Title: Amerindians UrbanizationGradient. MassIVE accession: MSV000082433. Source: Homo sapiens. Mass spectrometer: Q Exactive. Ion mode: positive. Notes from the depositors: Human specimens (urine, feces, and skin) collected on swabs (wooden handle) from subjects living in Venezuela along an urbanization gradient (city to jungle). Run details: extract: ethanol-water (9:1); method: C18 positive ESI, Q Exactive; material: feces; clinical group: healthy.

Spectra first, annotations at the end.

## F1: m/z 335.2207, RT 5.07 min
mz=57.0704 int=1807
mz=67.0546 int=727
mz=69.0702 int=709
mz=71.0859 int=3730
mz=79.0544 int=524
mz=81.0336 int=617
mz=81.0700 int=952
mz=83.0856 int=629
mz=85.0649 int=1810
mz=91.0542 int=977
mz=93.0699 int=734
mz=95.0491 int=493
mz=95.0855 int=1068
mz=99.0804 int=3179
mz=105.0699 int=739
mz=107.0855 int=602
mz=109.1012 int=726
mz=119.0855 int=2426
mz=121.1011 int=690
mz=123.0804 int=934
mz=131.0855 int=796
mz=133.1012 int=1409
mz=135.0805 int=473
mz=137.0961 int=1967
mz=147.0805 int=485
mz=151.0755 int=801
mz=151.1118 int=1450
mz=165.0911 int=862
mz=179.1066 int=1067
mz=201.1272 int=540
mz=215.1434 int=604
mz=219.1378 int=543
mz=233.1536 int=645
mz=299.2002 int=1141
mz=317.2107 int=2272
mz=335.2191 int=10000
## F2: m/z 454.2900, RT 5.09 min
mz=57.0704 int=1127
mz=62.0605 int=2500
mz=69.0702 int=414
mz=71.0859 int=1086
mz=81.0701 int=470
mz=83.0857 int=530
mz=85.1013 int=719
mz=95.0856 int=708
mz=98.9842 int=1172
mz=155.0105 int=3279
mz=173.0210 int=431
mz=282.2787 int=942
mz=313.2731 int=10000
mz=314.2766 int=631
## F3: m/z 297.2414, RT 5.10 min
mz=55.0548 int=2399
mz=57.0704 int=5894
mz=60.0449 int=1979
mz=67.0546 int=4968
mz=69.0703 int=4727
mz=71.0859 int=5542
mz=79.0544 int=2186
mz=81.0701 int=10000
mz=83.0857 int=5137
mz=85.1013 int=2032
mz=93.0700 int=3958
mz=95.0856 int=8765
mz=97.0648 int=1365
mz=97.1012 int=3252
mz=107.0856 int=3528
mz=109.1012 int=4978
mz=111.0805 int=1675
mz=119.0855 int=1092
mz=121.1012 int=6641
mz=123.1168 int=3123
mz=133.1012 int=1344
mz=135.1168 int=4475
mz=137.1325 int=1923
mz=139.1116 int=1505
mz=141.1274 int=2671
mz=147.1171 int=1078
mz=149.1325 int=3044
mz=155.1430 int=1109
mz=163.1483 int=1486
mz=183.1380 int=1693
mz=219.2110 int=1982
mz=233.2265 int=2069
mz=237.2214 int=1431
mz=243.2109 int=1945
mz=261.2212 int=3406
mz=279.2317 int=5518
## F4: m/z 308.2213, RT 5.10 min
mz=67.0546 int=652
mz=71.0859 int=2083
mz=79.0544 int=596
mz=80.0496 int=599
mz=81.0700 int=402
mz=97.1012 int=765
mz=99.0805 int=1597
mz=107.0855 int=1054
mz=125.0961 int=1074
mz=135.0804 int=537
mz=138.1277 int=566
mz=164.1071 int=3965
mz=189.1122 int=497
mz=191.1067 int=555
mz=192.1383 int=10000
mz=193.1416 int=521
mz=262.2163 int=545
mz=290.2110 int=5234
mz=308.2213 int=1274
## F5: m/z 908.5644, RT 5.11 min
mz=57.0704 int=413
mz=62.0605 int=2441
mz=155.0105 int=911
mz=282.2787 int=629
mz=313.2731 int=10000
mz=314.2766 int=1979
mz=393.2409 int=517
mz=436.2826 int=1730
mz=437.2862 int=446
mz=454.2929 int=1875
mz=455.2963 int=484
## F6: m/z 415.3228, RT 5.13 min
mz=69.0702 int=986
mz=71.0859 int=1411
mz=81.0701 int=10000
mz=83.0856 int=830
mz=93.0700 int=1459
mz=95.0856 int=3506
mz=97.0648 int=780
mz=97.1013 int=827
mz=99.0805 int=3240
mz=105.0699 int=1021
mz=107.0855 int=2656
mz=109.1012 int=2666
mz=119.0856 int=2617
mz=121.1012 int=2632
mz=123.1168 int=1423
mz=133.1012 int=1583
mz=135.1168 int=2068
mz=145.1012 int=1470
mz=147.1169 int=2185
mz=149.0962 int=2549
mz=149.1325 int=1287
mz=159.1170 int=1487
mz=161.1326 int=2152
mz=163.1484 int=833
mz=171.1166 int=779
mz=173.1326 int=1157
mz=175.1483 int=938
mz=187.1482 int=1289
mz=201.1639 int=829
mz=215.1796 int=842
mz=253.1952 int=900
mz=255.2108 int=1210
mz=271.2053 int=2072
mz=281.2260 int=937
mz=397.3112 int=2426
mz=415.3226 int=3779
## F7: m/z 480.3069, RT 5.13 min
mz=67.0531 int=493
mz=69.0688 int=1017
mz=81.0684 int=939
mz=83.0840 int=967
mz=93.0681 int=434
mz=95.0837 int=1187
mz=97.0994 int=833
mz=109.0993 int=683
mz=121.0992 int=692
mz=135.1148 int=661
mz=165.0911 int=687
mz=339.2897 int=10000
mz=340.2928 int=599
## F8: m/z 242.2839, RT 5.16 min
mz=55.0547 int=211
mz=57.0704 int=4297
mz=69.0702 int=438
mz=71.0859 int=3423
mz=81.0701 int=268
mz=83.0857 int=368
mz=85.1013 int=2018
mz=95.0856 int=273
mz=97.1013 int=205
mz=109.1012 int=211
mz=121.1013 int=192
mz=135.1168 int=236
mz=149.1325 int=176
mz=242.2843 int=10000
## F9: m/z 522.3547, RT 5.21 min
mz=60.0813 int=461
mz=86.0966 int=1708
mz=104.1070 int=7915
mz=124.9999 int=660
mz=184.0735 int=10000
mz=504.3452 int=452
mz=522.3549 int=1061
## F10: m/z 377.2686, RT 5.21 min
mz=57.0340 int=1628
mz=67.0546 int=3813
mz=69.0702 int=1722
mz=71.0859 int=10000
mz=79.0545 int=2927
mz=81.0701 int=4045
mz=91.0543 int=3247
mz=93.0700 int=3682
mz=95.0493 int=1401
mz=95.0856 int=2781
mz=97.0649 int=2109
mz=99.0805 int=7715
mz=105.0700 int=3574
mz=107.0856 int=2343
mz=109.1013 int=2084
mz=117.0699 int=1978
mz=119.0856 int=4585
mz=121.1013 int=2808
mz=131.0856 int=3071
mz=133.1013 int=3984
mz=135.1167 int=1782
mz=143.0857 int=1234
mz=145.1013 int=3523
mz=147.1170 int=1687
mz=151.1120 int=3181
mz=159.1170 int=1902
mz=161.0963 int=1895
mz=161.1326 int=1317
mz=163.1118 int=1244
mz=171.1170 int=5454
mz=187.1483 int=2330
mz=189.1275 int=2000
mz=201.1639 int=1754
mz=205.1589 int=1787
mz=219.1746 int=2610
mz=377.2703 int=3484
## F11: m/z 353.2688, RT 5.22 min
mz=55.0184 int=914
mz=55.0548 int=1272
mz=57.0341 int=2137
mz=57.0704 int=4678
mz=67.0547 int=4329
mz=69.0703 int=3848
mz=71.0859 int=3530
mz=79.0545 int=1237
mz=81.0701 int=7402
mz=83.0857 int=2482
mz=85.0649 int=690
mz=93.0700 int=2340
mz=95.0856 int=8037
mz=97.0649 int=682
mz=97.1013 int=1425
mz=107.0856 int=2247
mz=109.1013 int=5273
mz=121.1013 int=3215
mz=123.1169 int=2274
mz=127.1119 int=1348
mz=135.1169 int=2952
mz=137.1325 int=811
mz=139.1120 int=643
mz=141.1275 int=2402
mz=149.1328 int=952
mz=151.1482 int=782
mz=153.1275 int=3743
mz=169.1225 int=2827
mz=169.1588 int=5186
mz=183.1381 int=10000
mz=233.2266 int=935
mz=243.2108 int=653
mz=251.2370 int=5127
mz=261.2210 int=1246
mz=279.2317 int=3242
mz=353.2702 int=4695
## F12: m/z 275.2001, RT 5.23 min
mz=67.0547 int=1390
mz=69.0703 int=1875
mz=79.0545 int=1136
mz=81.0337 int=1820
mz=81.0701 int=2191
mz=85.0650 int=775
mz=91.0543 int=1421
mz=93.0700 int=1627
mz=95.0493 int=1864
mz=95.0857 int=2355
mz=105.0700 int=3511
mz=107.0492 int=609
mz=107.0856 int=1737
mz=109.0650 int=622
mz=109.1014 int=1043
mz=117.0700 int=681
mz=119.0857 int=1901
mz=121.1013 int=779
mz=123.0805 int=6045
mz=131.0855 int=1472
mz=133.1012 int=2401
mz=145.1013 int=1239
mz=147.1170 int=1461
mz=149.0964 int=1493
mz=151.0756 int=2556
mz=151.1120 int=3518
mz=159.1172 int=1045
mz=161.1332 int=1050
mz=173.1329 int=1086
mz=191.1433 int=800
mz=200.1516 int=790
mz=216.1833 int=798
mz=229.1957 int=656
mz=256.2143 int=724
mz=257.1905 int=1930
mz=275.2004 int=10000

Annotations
F1 (335.2207): Not annotated.
F2 (454.2900): lysophosphatidylethanolamine; LPE 16:0; C21H44NO7P; [M+H]+. The spectrum gives chain length, not branching or attachment site. May be an in-source fragment of F5.
Peak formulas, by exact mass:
- 57.0704 = C4H9+
- 62.0605 = C2H8NO+
- 69.0702 = C5H9+
- 71.0859 = C5H11+
- 81.0701 = C6H9+
- 83.0857 = C6H11+
- 85.1013 = C6H13+
- 95.0856 = C7H11+
- 98.9842 = H4O4P+
- 155.0105 = C3H8O5P+
- 173.0210 = C3H10O6P+
- 282.2787 = C18H36NO+
- 313.2731 = C19H37O3+
F3 (297.2414): The ion is C18H33O3+. Confidence 1.00.
Peak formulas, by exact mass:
- 55.0548 = C4H7+
- 57.0704 = C4H9+
- 67.0546 = C5H7+
- 69.0703 = C5H9+
- 71.0859 = C5H11+
- 79.0544 = C6H7+
- 81.0701 = C6H9+
- 83.0857 = C6H11+
- 85.1013 = C6H13+
- 93.0700 = C7H9+
- 95.0856 = C7H11+
- 97.0648 = C6H9O+
- 97.1012 = C7H13+
- 107.0856 = C8H11+
- 109.1012 = C8H13+
- 111.0805 = C7H11O+
- 119.0855 = C9H11+
- 123.1168 = C9H15+
- 133.1012 = C10H13+
- 135.1168 = C10H15+
- 137.1325 = C10H17+
- 139.1116 = C9H15O+
- 141.1274 = C9H17O+
- 147.1171 = C11H15+
- 149.1325 = C11H17+
- 155.1430 = C10H19O+
- 163.1483 = C12H19+
- 183.1380 = C11H19O2+
- 219.2110 = C16H27+ loss of C2H6O3
- 233.2265 = C17H29+ loss of CH2O2 + H2O
- 237.2214 = C16H29O+ loss of C2H4O2
- 243.2109 = C18H27+ loss of 3 H2O
- 261.2212 = C18H29O+ loss of 2 H2O
- 279.2317 = C18H31O2+ loss of H2O
F4 (308.2213): The ion is C18H30NO3+.
Peak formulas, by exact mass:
- 67.0546 = C5H7+
- 71.0859 = C5H11+
- 79.0544 = C6H7+
- 80.0496 = C5H6N+
- 81.0700 = C6H9+
- 97.1012 = C7H13+
- 99.0805 = C6H11O+
- 107.0855 = C8H11+
- 125.0961 = C8H13O+
- 135.0804 = C9H11O+
- 138.1277 = C9H16N+
- 164.1071 = C10H14NO+
- 191.1067 = C12H15O2+
- 192.1383 = C12H18NO+
- 262.2163 = C17H28NO+ loss of CH2O2
- 290.2110 = C18H28NO2+ loss of H2O
- 308.2213 = C18H30NO3+ precursor
F5 (908.5644): Unassigned.
F6 (415.3228): The ion is C27H43O3+. Confidence 1.00.
Peak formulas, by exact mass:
- 69.0702 = C5H9+
- 71.0859 = C5H11+
- 81.0701 = C6H9+
- 83.0856 = C6H11+
- 93.0700 = C7H9+
- 95.0856 = C7H11+
- 97.0648 = C6H9O+
- 97.1013 = C7H13+
- 99.0805 = C6H11O+
- 105.0699 = C8H9+
- 107.0855 = C8H11+
- 109.1012 = C8H13+
- 119.0856 = C9H11+
- 123.1168 = C9H15+
- 133.1012 = C10H13+
- 135.1168 = C10H15+
- 145.1012 = C11H13+
- 147.1169 = C11H15+
- 149.0962 = C10H13O+
- 149.1325 = C11H17+
- 159.1170 = C12H15+
- 161.1326 = C12H17+
- 163.1484 = C12H19+
- 171.1166 = C13H15+
- 173.1326 = C13H17+
- 175.1483 = C13H19+
- 187.1482 = C14H19+
- 201.1639 = C15H21+
- 215.1796 = C16H23+
- 253.1952 = C19H25+
- 255.2108 = C19H27+
- 271.2053 = C19H27O+
- 281.2260 = C21H29+
- 397.3112 = C27H41O2+ loss of H2O
- 415.3226 = C27H43O3+ precursor
F7 (480.3069): LPE 18:1, C23H46NO7P, [M+H]+; lysophosphatidylethanolamine by its class-specific fragments. Double-bond position and branching are not determined.
Peak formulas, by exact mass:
- 165.0911 = C10H13O2+
- 339.2897 = C21H39O3+
F8 (242.2839): The ion is C16H36N+. Class: Organonitrogen compounds.
Peak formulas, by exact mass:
- 55.0547 = C4H7+
- 57.0704 = C4H9+
- 69.0702 = C5H9+
- 71.0859 = C5H11+
- 83.0857 = C6H11+
- 85.1013 = C6H13+
- 97.1013 = C7H13+
- 242.2843 = C16H36N+ precursor
F9 (522.3547): LPC 18:1, C26H52NO7P, [M+H]+; lysophosphatidylcholine by its class-specific fragments. Double-bond position and branching are not determined.
Peak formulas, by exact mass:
- 60.0813 = C3H10N+
- 86.0966 = C5H12N+
- 104.1070 = C5H14NO+
- 124.9999 = C2H6O4P+
- 184.0735 = C5H15NO4P+
- 504.3452 = C26H51NO6P+ loss of H2O
- 522.3549 = C26H53NO7P+ precursor
F10 (377.2686): The ion is C23H37O4+.
Peak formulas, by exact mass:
- 57.0340 = C3H5O+
- 67.0546 = C5H7+
- 69.0702 = C5H9+
- 71.0859 = C5H11+
- 79.0545 = C6H7+
- 81.0701 = C6H9+
- 91.0543 = C7H7+
- 93.0700 = C7H9+
- 95.0493 = C6H7O+
- 95.0856 = C7H11+
- 97.0649 = C6H9O+
- 99.0805 = C6H11O+
- 105.0700 = C8H9+
- 107.0856 = C8H11+
- 109.1013 = C8H13+
- 117.0699 = C9H9+
- 119.0856 = C9H11+
- 131.0856 = C10H11+
- 133.1013 = C10H13+
- 135.1167 = C10H15+
- 143.0857 = C11H11+
- 145.1013 = C11H13+
- 147.1170 = C11H15+
- 151.1120 = C10H15O+
- 159.1170 = C12H15+
- 161.0963 = C11H13O+
- 161.1326 = C12H17+
- 163.1118 = C11H15O+
- 171.1170 = C13H15+
- 187.1483 = C14H19+
- 189.1275 = C13H17O+
- 201.1639 = C15H21+
- 205.1589 = C14H21O+
- 219.1746 = C15H23O+
- 377.2703 = C23H37O4+ precursor
F11 (353.2688): The ion is C21H37O4+. Confidence 1.00.
Peak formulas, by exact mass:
- 55.0184 = C3H3O+
- 55.0548 = C4H7+
- 57.0341 = C3H5O+
- 57.0704 = C4H9+
- 67.0547 = C5H7+
- 69.0703 = C5H9+
- 71.0859 = C5H11+
- 79.0545 = C6H7+
- 81.0701 = C6H9+
- 83.0857 = C6H11+
- 85.0649 = C5H9O+
- 93.0700 = C7H9+
- 95.0856 = C7H11+
- 97.0649 = C6H9O+
- 97.1013 = C7H13+
- 107.0856 = C8H11+
- 109.1013 = C8H13+
- 123.1169 = C9H15+
- 127.1119 = C8H15O+
- 135.1169 = C10H15+
- 137.1325 = C10H17+
- 139.1120 = C9H15O+
- 141.1275 = C9H17O+
- 149.1328 = C11H17+
- 151.1482 = C11H19+
- 153.1275 = C10H17O+
- 169.1225 = C10H17O2+
- 169.1588 = C11H21O+
- 183.1381 = C11H19O2+
- 233.2266 = C17H29+
- 243.2108 = C18H27+
- 251.2370 = C17H31O+
- 261.2210 = C18H29O+ loss of C3H8O3
- 279.2317 = C18H31O2+ loss of C3H6O2
- 353.2702 = C21H37O4+ precursor
F12 (275.2001): The ion is C18H27O2+. Confidence 1.00.
Peak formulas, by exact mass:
- 67.0547 = C5H7+
- 69.0703 = C5H9+
- 79.0545 = C6H7+
- 81.0337 = C5H5O+
- 81.0701 = C6H9+
- 85.0650 = C5H9O+
- 91.0543 = C7H7+
- 93.0700 = C7H9+
- 95.0493 = C6H7O+
- 95.0857 = C7H11+
- 105.0700 = C8H9+
- 107.0492 = C7H7O+
- 107.0856 = C8H11+
- 109.0650 = C7H9O+
- 109.1014 = C8H13+
- 117.0700 = C9H9+
- 119.0857 = C9H11+
- 123.0805 = C8H11O+
- 131.0855 = C10H11+
- 133.1012 = C10H13+
- 145.1013 = C11H13+
- 147.1170 = C11H15+
- 149.0964 = C10H13O+
- 151.0756 = C9H11O2+
- 151.1120 = C10H15O+
- 159.1172 = C12H15+
- 161.1332 = C12H17+
- 173.1329 = C13H17+
- 191.1433 = C13H19O+ loss of C5H8O
- 229.1957 = C17H25+ loss of CH2O2
- 257.1905 = C18H25O+ loss of H2O
- 275.2004 = C18H27O2+ precursor
